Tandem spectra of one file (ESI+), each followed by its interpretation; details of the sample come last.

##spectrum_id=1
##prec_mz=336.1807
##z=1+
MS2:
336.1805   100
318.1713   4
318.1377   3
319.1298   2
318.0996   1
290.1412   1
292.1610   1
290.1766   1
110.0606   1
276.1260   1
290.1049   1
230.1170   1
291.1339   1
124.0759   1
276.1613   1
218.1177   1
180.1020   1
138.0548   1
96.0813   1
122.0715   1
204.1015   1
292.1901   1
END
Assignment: Ion formula C18H26NO5+; adduct and structure open. Confidence 0.93. Retention 0.6 min.
Peak formulas, by exact mass: 96.0813: C6H10N+; 110.0606: C6H8NO+; 124.0759: C7H10NO+; 138.0548: C7H8NO2+; 180.1020: C10H14NO2+; 218.1177: C13H16NO2+; 276.1613: C16H22NO3+ (loss of C2H4O2); 290.1766: C17H24NO3+ (loss of CH2O2); 318.1713: C18H24NO4+ (loss of H2O); 336.1805: C18H26NO5+ precursor

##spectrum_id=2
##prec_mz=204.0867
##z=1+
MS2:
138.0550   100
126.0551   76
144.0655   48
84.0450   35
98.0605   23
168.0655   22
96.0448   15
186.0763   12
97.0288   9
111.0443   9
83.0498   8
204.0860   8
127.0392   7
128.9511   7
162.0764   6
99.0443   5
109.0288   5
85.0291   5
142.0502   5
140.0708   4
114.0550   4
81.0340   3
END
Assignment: Ion formula C8H14NO5+; adduct and structure open. Confidence 1.00. Retention 0.8 min.
Peak formulas, by exact mass: 83.0498: C5H7O+; 84.0450: C4H6NO+; 85.0291: C4H5O2+; 96.0448: C5H6NO+; 97.0288: C5H5O2+; 98.0605: C5H8NO+; 99.0443: C5H7O2+; 109.0288: C6H5O2+ (loss of C2H9NO3); 111.0443: C6H7O2+ (loss of C2H7NO3); 114.0550: C5H8NO2+ (loss of C3H6O3); 126.0551: C6H8NO2+ (loss of C2H6O3); 127.0392: C6H7O3+ (loss of C2H7NO2); 138.0550: C7H8NO2+ (loss of CH6O3); 140.0708: C7H10NO2+ (loss of CH2O2 + H2O); 142.0502: C6H8NO3+ (loss of C2H6O2); 144.0655: C6H10NO3+ (loss of C2H4O2); 162.0764: C6H12NO4+ (loss of C2H2O); 168.0655: C8H10NO3+ (loss of 2 H2O); 186.0763: C8H12NO4+ (loss of H2O); 204.0860: C8H14NO5+ precursor

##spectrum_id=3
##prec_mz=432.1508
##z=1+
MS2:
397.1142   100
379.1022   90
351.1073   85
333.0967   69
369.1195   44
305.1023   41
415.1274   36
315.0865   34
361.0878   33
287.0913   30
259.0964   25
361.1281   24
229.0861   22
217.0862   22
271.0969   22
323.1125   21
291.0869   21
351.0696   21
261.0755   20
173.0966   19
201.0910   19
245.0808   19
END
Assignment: Likely formula C18H22O11 ([M+NH4]+, ion C18H26NO11+). Confidence 0.95. Retention 0.7 min.
Peak formulas, by exact mass: 201.0910: C13H13O2+; 217.0862: C13H13O3+; 229.0861: C14H13O3+; 259.0964: C15H15O4+; 271.0969: C16H15O4+; 287.0913: C16H15O5+; 291.0869: C15H15O6+; 305.1023: C16H17O6+; 315.0865: C17H15O6+; 323.1125: C16H19O7+; 369.1195: C17H21O9+ (loss of CH5NO2); 397.1142: C18H21O10+ (loss of H2O + NH3)

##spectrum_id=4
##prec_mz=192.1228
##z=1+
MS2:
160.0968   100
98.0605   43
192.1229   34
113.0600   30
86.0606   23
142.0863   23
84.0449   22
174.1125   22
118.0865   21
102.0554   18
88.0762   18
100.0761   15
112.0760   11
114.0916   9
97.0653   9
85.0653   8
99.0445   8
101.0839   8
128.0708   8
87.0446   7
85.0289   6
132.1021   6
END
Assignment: Ion formula C8H18NO4+; adduct and structure open. Likely class: Organooxygen compounds. Confidence 1.00. Retention 0.9 min.
Peak formulas, by exact mass: 84.0449: C4H6NO+; 85.0289: C4H5O2+; 85.0653: C5H9O+; 86.0606: C4H8NO+; 87.0446: C4H7O2+; 88.0762: C4H10NO+; 97.0653: C6H9O+ (loss of C2H9NO3); 98.0605: C5H8NO+ (loss of C3H10O3); 99.0445: C5H7O2+ (loss of C3H11NO2); 100.0761: C5H10NO+ (loss of C3H8O3); 102.0554: C4H8NO2+ (loss of C4H10O2); 112.0760: C6H10NO+ (loss of C2H8O3); 113.0600: C6H9O2+ (loss of C2H9NO2); 114.0916: C6H12NO+ (loss of C2H6O3); 118.0865: C5H12NO2+ (loss of C3H6O2); 128.0708: C6H10NO2+ (loss of C2H8O2); 132.1021: C6H14NO2+ (loss of C2H4O2); 142.0863: C7H12NO2+ (loss of CH6O2); 160.0968: C7H14NO3+ (loss of CH4O); 174.1125: C8H16NO3+ (loss of H2O); 192.1229: C8H18NO4+ precursor

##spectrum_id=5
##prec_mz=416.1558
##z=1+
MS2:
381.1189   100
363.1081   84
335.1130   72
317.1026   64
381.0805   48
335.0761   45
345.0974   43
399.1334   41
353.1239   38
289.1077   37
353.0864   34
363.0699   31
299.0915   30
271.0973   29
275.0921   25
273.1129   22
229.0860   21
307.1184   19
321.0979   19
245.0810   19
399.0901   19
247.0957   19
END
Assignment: Likely formula C18H22O10 ([M+NH4]+, ion C18H26NO10+). Confidence 0.99. Retention 0.7 min.
Peak formulas, by exact mass: 271.0973: C16H15O4+; 273.1129: C16H17O4+; 275.0921: C15H15O5+; 289.1077: C16H17O5+; 299.0915: C17H15O5+; 307.1184: C16H19O6+; 317.1026: C17H17O6+ (loss of CH9NO4); 321.0979: C16H17O7+ (loss of C2H9NO3); 335.1130: C17H19O7+ (loss of CH7NO3); 345.0974: C18H17O7+ (loss of H9NO3); 353.1239: C17H21O8+ (loss of CH5NO2); 363.1081: C18H19O8+ (loss of 2 H2O + NH3); 381.1189: C18H21O9+ (loss of H2O + NH3)

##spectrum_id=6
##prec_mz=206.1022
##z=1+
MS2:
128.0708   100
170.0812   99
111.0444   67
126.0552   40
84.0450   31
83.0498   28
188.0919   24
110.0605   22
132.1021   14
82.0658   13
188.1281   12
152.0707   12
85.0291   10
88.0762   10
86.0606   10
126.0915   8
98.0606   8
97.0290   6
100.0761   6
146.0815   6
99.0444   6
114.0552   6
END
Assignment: Ion formula C8H16NO5+; adduct and structure open. Confidence 1.00. Retention 0.8 min.
Peak formulas, by exact mass: 82.0658: C5H8N+; 83.0498: C5H7O+; 84.0450: C4H6NO+; 85.0291: C4H5O2+; 86.0606: C4H8NO+; 88.0762: C4H10NO+; 97.0290: C5H5O2+; 98.0606: C5H8NO+; 99.0444: C5H7O2+; 100.0761: C5H10NO+; 110.0605: C6H8NO+ (loss of C2H8O4); 111.0444: C6H7O2+ (loss of C2H9NO3); 114.0552: C5H8NO2+ (loss of C3H8O3); 126.0552: C6H8NO2+ (loss of C2H8O3); 126.0915: C7H12NO+ (loss of CH4O4); 128.0708: C6H10NO2+ (loss of C2H6O3); 132.1021: C6H14NO2+ (loss of C2H2O3); 146.0815: C6H12NO3+ (loss of C2H4O2); 152.0707: C8H10NO2+ (loss of 3 H2O); 170.0812: C8H12NO3+ (loss of 2 H2O); 188.0919: C8H14NO4+ (loss of H2O)

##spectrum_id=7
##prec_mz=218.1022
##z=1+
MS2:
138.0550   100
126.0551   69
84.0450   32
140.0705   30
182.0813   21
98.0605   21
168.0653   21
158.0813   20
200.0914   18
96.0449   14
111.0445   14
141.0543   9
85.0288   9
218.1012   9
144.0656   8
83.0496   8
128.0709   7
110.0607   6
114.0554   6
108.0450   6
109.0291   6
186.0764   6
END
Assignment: Ion formula C9H16NO5+; adduct and structure open. Confidence 1.00. Retention 0.8 min.
Peak formulas, by exact mass: 83.0496: C5H7O+; 84.0450: C4H6NO+; 85.0288: C4H5O2+; 96.0449: C5H6NO+; 98.0605: C5H8NO+; 108.0450: C6H6NO+; 109.0291: C6H5O2+; 110.0607: C6H8NO+; 111.0445: C6H7O2+; 114.0554: C5H8NO2+; 126.0551: C6H8NO2+ (loss of C3H8O3); 128.0709: C6H10NO2+ (loss of C3H6O3); 138.0550: C7H8NO2+ (loss of C2H8O3); 140.0705: C7H10NO2+ (loss of C2H6O3); 141.0543: C7H9O3+ (loss of C2H7NO2); 144.0656: C6H10NO3+ (loss of C3H6O2); 158.0813: C7H12NO3+ (loss of C2H4O2); 168.0653: C8H10NO3+ (loss of CH6O2); 182.0813: C9H12NO3+ (loss of 2 H2O); 186.0764: C8H12NO4+ (loss of CH4O); 218.1012: C9H16NO5+ precursor

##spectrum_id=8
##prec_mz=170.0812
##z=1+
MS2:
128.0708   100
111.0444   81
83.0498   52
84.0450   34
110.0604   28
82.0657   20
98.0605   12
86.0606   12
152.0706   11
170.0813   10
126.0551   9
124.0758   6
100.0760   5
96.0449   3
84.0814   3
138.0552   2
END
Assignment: Ion formula C8H12NO3+; adduct and structure open. Confidence 1.00. Retention 0.7 min.
Peak formulas, by exact mass: 82.0657: C5H8N+ (loss of C3H4O3); 83.0498: C5H7O+ (loss of C3H5NO2); 84.0450: C4H6NO+ (loss of C4H6O2); 86.0606: C4H8NO+ (loss of C4H4O2); 98.0605: C5H8NO+ (loss of C3H4O2); 100.0760: C5H10NO+ (loss of C3H2O2); 110.0604: C6H8NO+ (loss of C2H4O2); 111.0444: C6H7O2+ (loss of C2H5NO); 124.0758: C7H10NO+ (loss of CH2O2); 126.0551: C6H8NO2+ (loss of C2H4O); 128.0708: C6H10NO2+ (loss of C2H2O); 152.0706: C8H10NO2+ (loss of H2O); 170.0813: C8H12NO3+ precursor

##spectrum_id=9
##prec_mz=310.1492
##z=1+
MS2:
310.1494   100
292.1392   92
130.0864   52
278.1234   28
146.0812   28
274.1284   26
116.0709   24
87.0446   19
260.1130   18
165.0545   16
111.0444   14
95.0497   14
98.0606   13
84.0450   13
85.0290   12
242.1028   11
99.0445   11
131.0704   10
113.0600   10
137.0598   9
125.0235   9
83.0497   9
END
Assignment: Ion formula C12H24NO8+; adduct and structure open. Confidence 1.00. Retention 0.8 min.
Peak formulas, by exact mass: 83.0497: C5H7O+; 84.0450: C4H6NO+; 85.0290: C4H5O2+; 87.0446: C4H7O2+; 95.0497: C6H7O+; 98.0606: C5H8NO+; 99.0445: C5H7O2+; 111.0444: C6H7O2+; 113.0600: C6H9O2+; 116.0709: C5H10NO2+; 125.0235: C6H5O3+; 130.0864: C6H12NO2+; 131.0704: C6H11O3+; 137.0598: C8H9O2+; 146.0812: C6H12NO3+; 165.0545: C9H9O3+; 242.1028: C11H16NO5+ (loss of CH8O3); 260.1130: C11H18NO6+ (loss of CH6O2); 278.1234: C11H20NO7+ (loss of CH4O); 292.1392: C12H22NO7+ (loss of H2O); 310.1494: C12H24NO8+ precursor

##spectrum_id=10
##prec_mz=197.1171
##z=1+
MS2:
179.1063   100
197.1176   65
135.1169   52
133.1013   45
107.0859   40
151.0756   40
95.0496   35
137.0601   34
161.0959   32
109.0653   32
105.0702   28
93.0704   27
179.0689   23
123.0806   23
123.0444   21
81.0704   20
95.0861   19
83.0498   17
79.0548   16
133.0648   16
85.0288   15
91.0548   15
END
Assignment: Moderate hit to Loliolide, CC1(C)CC(O)CC2(C)OC(=O)C=C12; C11H16O3 as [M+H]+. The formula is firmer than the structure. Retention 0.8 min.
Peak formulas, by exact mass: 79.0548: C6H7+; 81.0704: C6H9+; 83.0498: C5H7O+; 91.0548: C7H7+; 93.0704: C7H9+; 95.0496: C6H7O+; 95.0861: C7H11+; 105.0702: C8H9+ (loss of C3H8O3); 107.0859: C8H11+ (loss of C3H6O3); 109.0653: C7H9O+ (loss of C4H8O2); 123.0444: C7H7O2+ (loss of C4H10O); 123.0806: C8H11O+ (loss of C3H6O2); 133.1013: C10H13+ (loss of CH2O2 + H2O); 135.1169: C10H15+ (loss of CH2O3); 137.0601: C8H9O2+ (loss of C3H8O); 151.0756: C9H11O2+ (loss of C2H6O); 161.0959: C11H13O+ (loss of 2 H2O); 179.1063: C11H15O2+ (loss of H2O); 197.1176: C11H17O3+ precursor

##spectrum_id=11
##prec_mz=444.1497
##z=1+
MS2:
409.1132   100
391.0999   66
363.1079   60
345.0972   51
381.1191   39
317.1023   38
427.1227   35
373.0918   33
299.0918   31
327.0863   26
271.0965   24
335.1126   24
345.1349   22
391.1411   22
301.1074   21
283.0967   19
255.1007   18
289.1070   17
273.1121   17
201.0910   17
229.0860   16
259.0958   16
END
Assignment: Likely formula C19H22O11 ([M+NH4]+, ion C19H26NO11+). Confidence 0.99. Retention 0.7 min.
Peak formulas, by exact mass: 201.0910: C13H13O2+; 229.0860: C14H13O3+; 271.0965: C16H15O4+; 273.1121: C16H17O4+; 283.0967: C17H15O4+; 289.1070: C16H17O5+; 299.0918: C17H15O5+; 301.1074: C17H17O5+; 317.1023: C17H17O6+; 327.0863: C18H15O6+; 335.1126: C17H19O7+; 345.0972: C18H17O7+ (loss of CH9NO4); 363.1079: C18H19O8+ (loss of CH7NO3); 373.0918: C19H17O8+ (loss of H9NO3); 381.1191: C18H21O9+ (loss of CH5NO2); 409.1132: C19H21O10+ (loss of H2O + NH3)

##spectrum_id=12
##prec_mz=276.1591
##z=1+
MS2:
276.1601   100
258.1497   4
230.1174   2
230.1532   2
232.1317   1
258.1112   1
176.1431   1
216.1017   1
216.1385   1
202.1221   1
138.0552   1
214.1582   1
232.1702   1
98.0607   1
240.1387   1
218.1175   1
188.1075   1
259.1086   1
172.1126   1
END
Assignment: Ion formula C16H22NO3+; adduct and structure open. Confidence 1.00. Retention 0.7 min.
Peak formulas, by exact mass: 98.0607: C5H8NO+; 138.0552: C7H8NO2+; 172.1126: C12H14N+; 176.1431: C12H18N+; 188.1075: C12H14NO+ (loss of C4H8O2); 216.1017: C13H14NO2+ (loss of C3H8O); 216.1385: C14H18NO+ (loss of C2H4O2); 218.1175: C13H16NO2+ (loss of C3H6O); 230.1174: C14H16NO2+ (loss of C2H6O); 232.1702: C15H22NO+ (loss of CO2); 240.1387: C16H18NO+ (loss of 2 H2O); 258.1497: C16H20NO2+ (loss of H2O); 276.1601: C16H22NO3+ precursor
Possible structures for C16H21NO3 [M+H]+ (probability): Annotine, CC12CC34C5CCCN3CC=CC4(O)C1CC5OC2=O (0.11); O=C1CC2=C(CCCN3CCC4=CCC(O)CC423)CO1 (0.04); Annotinine, CC1CC23C4CCCN2CC2OC2C13C1CC4OC1=O (0.03); something else (0.82)

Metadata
Source given for the study: environmental samples
Instrument: Q Exactive
Preparation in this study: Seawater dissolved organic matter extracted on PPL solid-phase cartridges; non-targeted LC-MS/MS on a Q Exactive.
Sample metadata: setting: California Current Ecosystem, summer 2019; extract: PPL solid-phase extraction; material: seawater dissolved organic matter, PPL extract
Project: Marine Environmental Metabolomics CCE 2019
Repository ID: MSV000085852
